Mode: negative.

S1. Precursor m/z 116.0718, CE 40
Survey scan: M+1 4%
59.0137 14 C2H3O2-
72.0455 28 C3H6NO-
73.0298 51 C3H5O2-
74.0249 40 C2H4NO2-
87.9852 8
89.0148 9
98.0249 13
99.0086 9
99.9259 21
116.0718 999 C5H10NO2- (precursor)
The ion is C5H10NO2-. Class: Carboxylic acids and derivatives. It comes off at 1 s.

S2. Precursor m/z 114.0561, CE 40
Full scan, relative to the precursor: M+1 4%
54.9851 14
71.0140 22 C3H3O2-
72.0092 18 C2H2NO2-
114.0562 999 C5H8NO2- (precursor)
The ion is C5H8NO2-. It comes off at 2 s.

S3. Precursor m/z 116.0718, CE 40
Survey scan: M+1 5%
59.0137 29 C2H3O2-
72.0455 18 C3H6NO-
73.0296 61 C3H5O2-
74.0249 44 C2H4NO2-
89.0150 16
93.0395 14
98.0250 20
99.0083 25
99.9259 53
116.0718 999 C5H10NO2- (precursor)
The ion is C5H10NO2-. Class: Carboxylic acids and derivatives. It comes off at 11 s.

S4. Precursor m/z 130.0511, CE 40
58.0294 147 C2H4NO-
79.0010 174
86.0614 236 C4H8NO-
88.0407 999 C3H6NO2-
101.0969 148
103.9166 148
The ion is C5H8NO3-. Class: Carboxylic acids and derivatives. It comes off at 27 s.

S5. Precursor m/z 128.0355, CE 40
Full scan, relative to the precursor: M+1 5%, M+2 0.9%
78.9877 13
82.0302 25 C4H4NO-
84.0459 18 C4H6NO-
128.0356 999 C5H6NO3- (precursor)
The ion is C5H6NO3-. It comes off at 45 s.

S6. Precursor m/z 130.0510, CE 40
58.0296 133 C2H4NO-
63.9574 123
88.0408 999 C3H6NO2-
130.0508 243 C5H8NO3- (precursor)
The ion is C5H8NO3-. It comes off at 50 s.

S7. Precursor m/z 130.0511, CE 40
58.0299 131 C2H4NO-
88.0408 999 C3H6NO2-
130.0504 319 C5H8NO3- (precursor)
The ion is C5H8NO3-. Class: Carboxylic acids and derivatives. It comes off at 72 s.

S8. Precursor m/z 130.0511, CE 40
88.0408 999 C3H6NO2-
89.0467 159
130.0505 234 C5H8NO3- (precursor)
The ion is C5H8NO3-. Class: Carboxylic acids and derivatives. It comes off at 83 s.

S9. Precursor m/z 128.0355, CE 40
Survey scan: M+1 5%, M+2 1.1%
82.0302 23 C4H4NO-
84.0455 15 C4H6NO-
128.0356 999 C5H6NO3- (precursor)
The ion is C5H6NO3-. Class: Carboxylic acids and derivatives. It comes off at 88 s.

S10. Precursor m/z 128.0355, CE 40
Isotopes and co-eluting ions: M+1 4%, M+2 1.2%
54.9794 12
82.0301 37 C4H4NO-
96.0227 12
128.0355 999 C5H6NO3- (precursor)
The ion is C5H6NO3-. It comes off at 99 s.

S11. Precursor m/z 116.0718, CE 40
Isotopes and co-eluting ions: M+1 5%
50.9135 11
59.0138 24 C2H3O2-
72.0457 18 C3H6NO-
73.0296 54 C3H5O2-
74.0249 38 C2H4NO2-
98.0245 24
99.9258 52
116.0718 999 C5H10NO2- (precursor)
The ion is C5H10NO2-. Class: Carboxylic acids and derivatives. It comes off at 108 s.

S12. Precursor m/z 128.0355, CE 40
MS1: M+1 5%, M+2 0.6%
82.0303 21 C4H4NO-
84.0458 13 C4H6NO-
103.0454 14
104.9317 15
128.0355 999 C5H6NO3- (precursor)
The ion is C5H6NO3-. It comes off at 120 s.

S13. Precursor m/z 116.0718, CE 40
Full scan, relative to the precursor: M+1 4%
59.0137 18 C2H3O2-
72.0458 21 C3H6NO-
73.0296 49 C3H5O2-
74.0250 43 C2H4NO2-
89.0148 17
98.0249 20
99.9258 44
116.0719 999 C5H10NO2- (precursor)
The ion is C5H10NO2-. Class: Carboxylic acids and derivatives. It comes off at 129 s.

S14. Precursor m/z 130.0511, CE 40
71.0989 131
88.0406 999 C3H6NO2-
115.8993 123
130.0508 393 C5H8NO3- (precursor)
The ion is C5H8NO3-. It comes off at 137 s.

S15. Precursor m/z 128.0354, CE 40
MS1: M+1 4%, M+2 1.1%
73.0710 13
82.0301 29 C4H4NO-
84.0459 17 C4H6NO-
98.0896 14
128.0355 999 C5H6NO3- (precursor)
The ion is C5H6NO3-. It comes off at 142 s.

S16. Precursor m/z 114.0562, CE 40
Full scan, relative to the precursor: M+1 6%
66.0347 18 C4H4N-
69.9514 18
71.0138 21 C3H3O2-
72.0091 21 C2H2NO2-
114.0561 999 C5H8NO2- (precursor)
The ion is C5H8NO2-. It comes off at 177 s.

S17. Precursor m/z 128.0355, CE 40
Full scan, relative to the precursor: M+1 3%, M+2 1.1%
68.9101 17
82.0302 30 C4H4NO-
84.0460 24 C4H6NO-
128.0355 999 C5H6NO3- (precursor)
The ion is C5H6NO3-. It comes off at 195 s.

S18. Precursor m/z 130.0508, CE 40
50.0695 85
58.0296 105 C2H4NO-
79.9887 102
82.0665 112
83.0664 87
86.0615 177 C4H8NO-
88.0407 999 C3H6NO2-
130.0512 181 C5H8NO3- (precursor)
The ion is C5H8NO3-. Class: Carboxylic acids and derivatives. It comes off at 205 s.

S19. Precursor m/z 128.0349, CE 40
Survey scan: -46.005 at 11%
82.0302 23 C4H4NO-
84.0462 9 C4H6NO-
128.0355 999 C5H6NO3- (precursor)
The ion is C5H6NO3-. Class: Carboxylic acids and derivatives. It comes off at 207 s.

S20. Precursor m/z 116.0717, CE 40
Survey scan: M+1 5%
73.0296 39 C3H5O2-
74.0249 36 C2H4NO2-
80.0297 12
93.1316 14
110.8774 13
116.0718 999 C5H10NO2- (precursor)
The ion is C5H10NO2-. It comes off at 228 s.

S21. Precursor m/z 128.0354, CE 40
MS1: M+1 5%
82.0303 22 C4H4NO-
84.0454 23 C4H6NO-
128.0355 999 C5H6NO3- (precursor)
The ion is C5H6NO3-. Class: Carboxylic acids and derivatives. It comes off at 229 s.

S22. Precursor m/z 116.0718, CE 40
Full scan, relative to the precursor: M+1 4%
73.0297 64 C3H5O2-
74.0250 53 C2H4NO2-
99.9258 17
116.0719 999 C5H10NO2- (precursor)
The ion is C5H10NO2-. Class: Carboxylic acids and derivatives. It comes off at 239 s.

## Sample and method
Organism or sample type: Mus musculus
Instrument: Thermo Q Exactive Orbitrap
Study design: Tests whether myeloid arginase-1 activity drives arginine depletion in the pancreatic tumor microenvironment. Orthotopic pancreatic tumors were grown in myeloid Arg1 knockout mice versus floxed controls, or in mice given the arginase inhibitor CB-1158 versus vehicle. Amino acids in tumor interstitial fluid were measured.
Treatment: vehicle (saline, oral gavage)
Time: 2 hours after treatment
Material: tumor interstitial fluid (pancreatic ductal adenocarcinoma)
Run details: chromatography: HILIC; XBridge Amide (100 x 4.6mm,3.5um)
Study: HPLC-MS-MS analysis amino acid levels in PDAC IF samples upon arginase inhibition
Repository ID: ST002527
